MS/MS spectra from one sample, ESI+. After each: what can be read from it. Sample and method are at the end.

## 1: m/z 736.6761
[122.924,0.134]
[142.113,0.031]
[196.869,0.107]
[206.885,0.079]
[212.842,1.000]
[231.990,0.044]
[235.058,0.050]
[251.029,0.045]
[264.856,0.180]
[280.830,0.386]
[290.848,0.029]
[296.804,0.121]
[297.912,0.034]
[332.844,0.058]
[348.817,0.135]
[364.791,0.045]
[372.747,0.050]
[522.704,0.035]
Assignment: Unassigned. Elutes at 96 s.

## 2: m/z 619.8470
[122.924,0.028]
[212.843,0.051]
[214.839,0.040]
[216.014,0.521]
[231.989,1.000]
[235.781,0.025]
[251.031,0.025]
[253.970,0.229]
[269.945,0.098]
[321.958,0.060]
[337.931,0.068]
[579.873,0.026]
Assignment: Not annotated. Elutes at 97 s.

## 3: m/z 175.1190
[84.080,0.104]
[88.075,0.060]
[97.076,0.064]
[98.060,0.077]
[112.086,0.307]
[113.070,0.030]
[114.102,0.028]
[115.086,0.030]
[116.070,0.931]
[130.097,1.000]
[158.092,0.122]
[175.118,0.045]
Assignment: Arginine, NC(N)=NCCCC(N)C(=O)O; C6H14N4O2, [M+H]+. No standard was run. Class: Carboxylic acids and derivatives. Estimated probability 0.91. Elutes at 97 s.
Assigned peaks: 84.080 C5H10N+; 88.075 C4H10NO+; 97.076 C5H9N2+; 98.060 C5H8NO+; 112.086 C5H10N3+; 116.070 C5H10NO2+ from *CCCC(N)C(=O)O; 130.097 C5H12N3O+; 158.092 C6H12N3O2+; 175.118 precursor
Candidates for C6H14N4O2 [M+H]+, with the chance of each: Arginine, NC(N)=NCCCC(N)C(=O)O, p=0.91; other, p=0.09

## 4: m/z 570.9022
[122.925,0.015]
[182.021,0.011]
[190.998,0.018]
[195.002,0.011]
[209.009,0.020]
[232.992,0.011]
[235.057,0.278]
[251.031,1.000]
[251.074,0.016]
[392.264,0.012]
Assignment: No annotation. Elutes at 98 s.

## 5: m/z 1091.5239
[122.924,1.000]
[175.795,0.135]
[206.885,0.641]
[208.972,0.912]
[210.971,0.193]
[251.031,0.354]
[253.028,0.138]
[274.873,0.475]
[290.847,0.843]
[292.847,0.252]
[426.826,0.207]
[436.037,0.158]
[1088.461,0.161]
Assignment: Unknown. Elutes at 98 s.

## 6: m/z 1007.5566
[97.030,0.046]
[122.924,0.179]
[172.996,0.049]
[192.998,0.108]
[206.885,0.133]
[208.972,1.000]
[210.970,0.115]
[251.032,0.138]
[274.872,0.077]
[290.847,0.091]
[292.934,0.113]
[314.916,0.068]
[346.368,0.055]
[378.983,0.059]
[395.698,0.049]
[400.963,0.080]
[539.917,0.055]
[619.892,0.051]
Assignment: Unknown. Elutes at 99 s.

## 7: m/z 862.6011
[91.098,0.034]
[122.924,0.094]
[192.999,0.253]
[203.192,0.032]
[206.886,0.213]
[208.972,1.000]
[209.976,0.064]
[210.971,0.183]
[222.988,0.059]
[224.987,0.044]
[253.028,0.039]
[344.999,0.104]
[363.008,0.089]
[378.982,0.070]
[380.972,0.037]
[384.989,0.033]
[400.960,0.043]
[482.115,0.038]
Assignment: Unknown. Elutes at 99 s.

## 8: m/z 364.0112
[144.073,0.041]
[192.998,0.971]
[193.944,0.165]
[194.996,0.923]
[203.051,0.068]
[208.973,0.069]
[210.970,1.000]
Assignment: Unknown. Elutes at 99 s.

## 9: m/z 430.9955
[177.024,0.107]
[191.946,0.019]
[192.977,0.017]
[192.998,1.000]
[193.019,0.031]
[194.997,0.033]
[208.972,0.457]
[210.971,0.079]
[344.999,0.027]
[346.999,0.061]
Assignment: Unassigned. Elutes at 100 s.

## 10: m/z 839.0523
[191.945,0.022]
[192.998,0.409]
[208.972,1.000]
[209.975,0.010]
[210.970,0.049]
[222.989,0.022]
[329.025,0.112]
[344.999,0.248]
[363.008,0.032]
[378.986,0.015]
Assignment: No confident match or formula. Elutes at 101 s.

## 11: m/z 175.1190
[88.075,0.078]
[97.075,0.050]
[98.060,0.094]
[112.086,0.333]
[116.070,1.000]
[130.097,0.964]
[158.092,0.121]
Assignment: Arginine, NC(N)=NCCCC(N)C(=O)O; C6H14N4O2, [M+H]+. No standard was run. Class: Carboxylic acids and derivatives. Estimated probability 0.91. Elutes at 101 s.
Assigned peaks: 88.075 C4H10NO+; 97.075 C5H9N2+; 98.060 C5H8NO+; 112.086 C5H10N3+; 116.070 C5H10NO2+ from *CCCC(N)C(=O)O; 130.097 C5H12N3O+; 158.092 C6H12N3O2+
Candidates for C6H14N4O2 [M+H]+, with the chance of each: Arginine, NC(N)=NCCCC(N)C(=O)O, p=0.91; other, p=0.09

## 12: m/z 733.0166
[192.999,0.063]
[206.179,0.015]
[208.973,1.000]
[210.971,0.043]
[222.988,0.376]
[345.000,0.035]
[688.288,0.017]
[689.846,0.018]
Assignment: Unknown. Elutes at 101 s.

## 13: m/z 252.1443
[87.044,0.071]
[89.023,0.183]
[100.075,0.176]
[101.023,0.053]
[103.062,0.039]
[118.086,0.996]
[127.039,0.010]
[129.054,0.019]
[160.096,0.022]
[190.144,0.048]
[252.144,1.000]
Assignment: Best ion formula, uncertain: C10H22NO6+. Estimated probability 0.60. Elutes at 106 s.
Assigned peaks: 87.044 C4H7O2+; 89.023 C3H5O3+; 100.075 C5H10NO+; 101.023 C4H5O3+; 118.086 C5H12NO2+; 190.144 C9H20NO3+; 252.144 precursor

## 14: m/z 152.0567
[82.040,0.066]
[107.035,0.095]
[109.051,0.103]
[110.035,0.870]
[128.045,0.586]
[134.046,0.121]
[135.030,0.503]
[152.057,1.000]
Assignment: guanine, C5H5N5O, [M+H]+, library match (level 2). SMILES N=c1nc(O)c2nc[nH]c2[nH]1. Class: Imidazopyrimidines. Elutes at 109 s.
Assigned peaks: 109.051 C4H5N4+; 110.035 C4H4N3O+; 134.046 C5H4N5+; 135.030 C5H3N4O+; 152.057 precursor

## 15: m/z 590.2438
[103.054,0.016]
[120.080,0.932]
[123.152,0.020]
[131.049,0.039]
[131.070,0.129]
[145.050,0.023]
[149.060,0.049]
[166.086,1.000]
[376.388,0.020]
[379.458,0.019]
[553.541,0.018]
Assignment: The ion is C26H40NO14+. Class: Carboxylic acids and derivatives. Estimated probability 0.99. Elutes at 114 s.
Assigned peaks: 120.080 C8H10N+; 131.070 C6H11O3+; 149.060 C9H9O2+; 166.086 C9H12NO2+

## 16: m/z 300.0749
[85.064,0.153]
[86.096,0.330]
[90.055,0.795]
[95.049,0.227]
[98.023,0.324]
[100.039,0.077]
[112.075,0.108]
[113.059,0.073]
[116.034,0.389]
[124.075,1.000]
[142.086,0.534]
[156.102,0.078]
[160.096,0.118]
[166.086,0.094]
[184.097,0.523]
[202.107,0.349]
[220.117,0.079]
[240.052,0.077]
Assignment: Ion C9H18NO8S+, likely [M+H]+ of C9H17NO8S; structure open. Class: Carboxylic acids and derivatives. Estimated probability 0.99. Elutes at 115 s.
Assigned peaks: 85.064 C5H9O+; 86.096 C5H12N+; 90.055 C3H8NO2+; 95.049 C6H7O+; 98.023 C4H4NO2+; 100.039 C4H6NO2+; 112.075 C6H10NO+; 113.059 C6H9O2+; 116.034 C4H6NO3+; 124.075 C7H10NO+; 142.086 C7H12NO2+; 156.102 C8H14NO2+; 160.096 C7H14NO3+; 202.107 C9H16NO4+; 220.117 C9H18NO5+; 240.052 C7H14NO6S+
Candidates for C9H17NO8S [M+H]+, with the chance of each: CC(C)(COS(=O)(=O)O)C(O)C(=O)NCCC(=O)O (in silico), p=0.14; CC(C)(CO)C(OS(=O)(=O)O)C(=O)NCCC(=O)O (in silico), p=0.04; CC(C)(CO)C(O)C(=O)NCCC(=O)OS(=O)(=O)O, p=0.03; other, p=0.79

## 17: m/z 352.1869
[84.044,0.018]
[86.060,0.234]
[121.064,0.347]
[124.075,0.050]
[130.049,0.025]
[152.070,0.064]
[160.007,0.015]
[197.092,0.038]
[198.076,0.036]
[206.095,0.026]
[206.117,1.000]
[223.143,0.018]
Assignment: Ion C17H26N3O5+, likely [M+H]+ of C17H25N3O5; structure open. Class: Carboxylic acids and derivatives. Estimated probability 0.99. Elutes at 115 s.
Assigned peaks: 86.060 C4H8NO+; 121.064 C8H9O+; 124.075 C7H10NO+; 152.070 C8H10NO2+; 206.117 C12H16NO2+
Candidates for C17H25N3O5 [M+H]+, with the chance of each: NC(CCC(=O)NCCCC(=O)NCCc1ccc(O)cc1)C(=O)O (in silico), p=0.22; other, p=0.78

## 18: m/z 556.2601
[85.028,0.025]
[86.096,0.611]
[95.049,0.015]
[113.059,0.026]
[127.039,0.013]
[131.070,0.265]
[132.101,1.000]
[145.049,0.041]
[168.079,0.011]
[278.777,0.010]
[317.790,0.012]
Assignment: Best ion formula, uncertain: C23H42NO14+. Estimated probability 0.81. Elutes at 116 s.
Assigned peaks: 86.096 C5H12N+; 131.070 C6H11O3+; 132.101 C6H14NO2+; 145.049 C6H9O4+

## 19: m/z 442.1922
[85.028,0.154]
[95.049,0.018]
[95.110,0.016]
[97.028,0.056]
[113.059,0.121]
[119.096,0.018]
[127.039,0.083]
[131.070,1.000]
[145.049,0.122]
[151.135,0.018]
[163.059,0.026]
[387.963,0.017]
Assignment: Ion C17H32NO12+, likely [M+NH4]+ of C17H28O12; structure open. Estimated probability 0.98. Elutes at 116 s.
Assigned peaks: 85.028 C4H5O2+; 97.028 C5H5O2+; 113.059 C6H9O2+; 127.039 C6H7O3+; 131.070 C6H11O3+; 145.049 C6H9O4+

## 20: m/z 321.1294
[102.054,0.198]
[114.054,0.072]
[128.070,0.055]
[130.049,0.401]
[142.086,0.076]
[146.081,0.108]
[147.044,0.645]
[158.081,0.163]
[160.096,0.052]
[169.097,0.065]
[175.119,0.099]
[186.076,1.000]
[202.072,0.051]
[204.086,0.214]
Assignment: Ion C12H21N2O8+, likely [M+H]+ of C12H20N2O8; structure open. Class: Carboxylic acids and derivatives. Estimated probability 0.95. Elutes at 118 s.
Assigned peaks: 102.054 C4H8NO2+; 114.054 C5H8NO2+; 128.070 C6H10NO2+; 130.049 C5H8NO3+; 142.086 C7H12NO2+; 146.081 C6H12NO3+; 147.044 C9H7O2+; 158.081 C7H12NO3+; 160.096 C7H14NO3+; 169.097 C8H13N2O2+; 186.076 C8H12NO4+; 204.086 C8H14NO5+
Candidates for C12H20N2O8 [M+H]+, with the chance of each: 3-epi-3-hydroxy-2'-deoxymugineic acid, O=C(O)C(O)CCNC(CCN1CC(O)C1C(=O)O)C(=O)O, p=0.14; other, p=0.86

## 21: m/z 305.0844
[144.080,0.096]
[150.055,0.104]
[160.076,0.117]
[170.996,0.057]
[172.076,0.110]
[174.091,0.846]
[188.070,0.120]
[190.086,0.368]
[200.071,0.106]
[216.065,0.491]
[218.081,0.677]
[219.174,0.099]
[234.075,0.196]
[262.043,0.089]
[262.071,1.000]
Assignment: Unassigned. Elutes at 119 s.

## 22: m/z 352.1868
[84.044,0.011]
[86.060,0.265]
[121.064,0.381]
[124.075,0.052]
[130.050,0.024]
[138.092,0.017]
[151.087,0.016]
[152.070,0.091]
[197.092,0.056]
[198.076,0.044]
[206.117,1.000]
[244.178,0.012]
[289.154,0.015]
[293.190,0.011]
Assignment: Ion C17H26N3O5+, likely [M+H]+ of C17H25N3O5; structure open. Class: Carboxylic acids and derivatives. Estimated probability 0.99. Elutes at 119 s.
Assigned peaks: 86.060 C4H8NO+; 121.064 C8H9O+; 124.075 C7H10NO+; 152.070 C8H10NO2+; 197.092 C9H13N2O3+; 198.076 C9H12NO4+; 206.117 C12H16NO2+
Candidates for C17H25N3O5 [M+H]+, with the chance of each: NC(CCC(=O)NCCCC(=O)NCCc1ccc(O)cc1)C(=O)O (in silico), p=0.22; other, p=0.78

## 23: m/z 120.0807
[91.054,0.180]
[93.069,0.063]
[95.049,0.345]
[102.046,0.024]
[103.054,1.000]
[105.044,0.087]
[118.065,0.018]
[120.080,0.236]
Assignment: The ion is C8H10N+. Estimated probability 1.00. Elutes at 119 s.
Assigned peaks: 91.054 C7H7+; 93.069 C7H9+; 103.054 C8H7+; 120.080 precursor

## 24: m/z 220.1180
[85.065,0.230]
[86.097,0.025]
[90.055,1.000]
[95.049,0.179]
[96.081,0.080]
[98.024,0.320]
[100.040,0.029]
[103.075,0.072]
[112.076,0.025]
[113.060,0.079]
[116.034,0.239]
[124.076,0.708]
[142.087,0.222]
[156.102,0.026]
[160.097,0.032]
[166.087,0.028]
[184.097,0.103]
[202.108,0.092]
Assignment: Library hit: pantothenic acid; C9H17NO5; [M+H]+; CC(C)(CO)C(O)C(=O)NCCC(=O)O. Compound class: Organic oxygen compounds > Organooxygen compounds. Elutes at 120 s.
Assigned peaks: 85.065 C5H9O+; 90.055 C3H8NO2+; 95.049 C6H7O+; 98.024 C4H4NO2+; 116.034 C4H6NO3+ from *C(=O)NCCC(=O)O; 124.076 C7H10NO+; 142.087 C7H12NO2+

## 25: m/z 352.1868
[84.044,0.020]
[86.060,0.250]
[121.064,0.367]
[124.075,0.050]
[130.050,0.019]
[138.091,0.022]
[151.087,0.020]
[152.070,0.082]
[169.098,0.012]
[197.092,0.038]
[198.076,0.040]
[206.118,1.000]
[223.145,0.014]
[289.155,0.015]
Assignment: Ion C17H26N3O5+, likely [M+H]+ of C17H25N3O5; structure open. Class: Carboxylic acids and derivatives. Estimated probability 0.99. Elutes at 123 s.
Assigned peaks: 86.060 C4H8NO+; 121.064 C8H9O+; 124.075 C7H10NO+; 152.070 C8H10NO2+; 206.118 C12H16NO2+
Candidates for C17H25N3O5 [M+H]+, with the chance of each: NC(CCC(=O)NCCCC(=O)NCCc1ccc(O)cc1)C(=O)O (in silico), p=0.22; other, p=0.78

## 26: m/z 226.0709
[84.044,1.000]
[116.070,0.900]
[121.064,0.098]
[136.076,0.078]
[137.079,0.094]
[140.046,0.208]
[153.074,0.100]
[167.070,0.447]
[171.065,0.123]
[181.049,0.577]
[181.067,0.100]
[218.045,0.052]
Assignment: Best ion formula, uncertain: C10H12NO5+. Estimated probability 0.70. Elutes at 123 s.
Assigned peaks: 84.044 C4H6NO+; 121.064 C8H9O+; 136.076 C8H10NO+; 140.046 C7H8O3+•; 167.070 C9H11O3+; 171.065 C8H11O4+; 181.049 C9H9O4+

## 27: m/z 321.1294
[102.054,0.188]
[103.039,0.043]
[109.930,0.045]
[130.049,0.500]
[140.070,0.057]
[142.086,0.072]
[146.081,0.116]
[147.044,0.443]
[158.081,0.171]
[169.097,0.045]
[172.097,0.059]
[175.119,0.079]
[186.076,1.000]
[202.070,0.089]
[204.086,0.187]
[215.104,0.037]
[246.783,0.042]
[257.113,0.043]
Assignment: Ion C12H21N2O8+, likely [M+H]+ of C12H20N2O8; structure open. Class: Carboxylic acids and derivatives. Estimated probability 0.95. Elutes at 124 s.
Assigned peaks: 102.054 C4H8NO2+; 103.039 C4H7O3+; 130.049 C5H8NO3+; 140.070 C7H10NO2+; 142.086 C7H12NO2+; 146.081 C6H12NO3+; 147.044 C9H7O2+; 158.081 C7H12NO3+; 169.097 C8H13N2O2+; 172.097 C8H14NO3+; 186.076 C8H12NO4+; 202.070 C8H12NO5+; 204.086 C8H14NO5+; 257.113 C11H17N2O5+
Candidates for C12H20N2O8 [M+H]+, with the chance of each: 3-epi-3-hydroxy-2'-deoxymugineic acid, O=C(O)C(O)CCNC(CCN1CC(O)C1C(=O)O)C(=O)O, p=0.14; other, p=0.86

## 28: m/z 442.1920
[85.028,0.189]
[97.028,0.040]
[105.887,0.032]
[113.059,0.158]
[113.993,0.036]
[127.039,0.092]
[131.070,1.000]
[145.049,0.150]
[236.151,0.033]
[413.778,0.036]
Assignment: Ion C17H32NO12+, likely [M+NH4]+ of C17H28O12; structure open. Estimated probability 0.97. Elutes at 125 s.
Assigned peaks: 85.028 C4H5O2+; 113.059 C6H9O2+; 127.039 C6H7O3+; 131.070 C6H11O3+; 145.049 C6H9O4+

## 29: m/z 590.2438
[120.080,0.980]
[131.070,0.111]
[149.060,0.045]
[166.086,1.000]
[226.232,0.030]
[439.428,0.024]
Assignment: The ion is C26H40NO14+. Class: Carboxylic acids and derivatives. Estimated probability 0.99. Elutes at 125 s.
Assigned peaks: 120.080 C8H10N+; 131.070 C6H11O3+; 149.060 C9H9O2+; 166.086 C9H12NO2+

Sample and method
Sample origin: Sorghum bicolor
Instrument: Orbitrap Fusion
Material: root
Strain: accession PI29
Method: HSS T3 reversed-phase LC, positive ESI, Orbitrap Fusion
Dataset: Sorghum Root Metabolomics
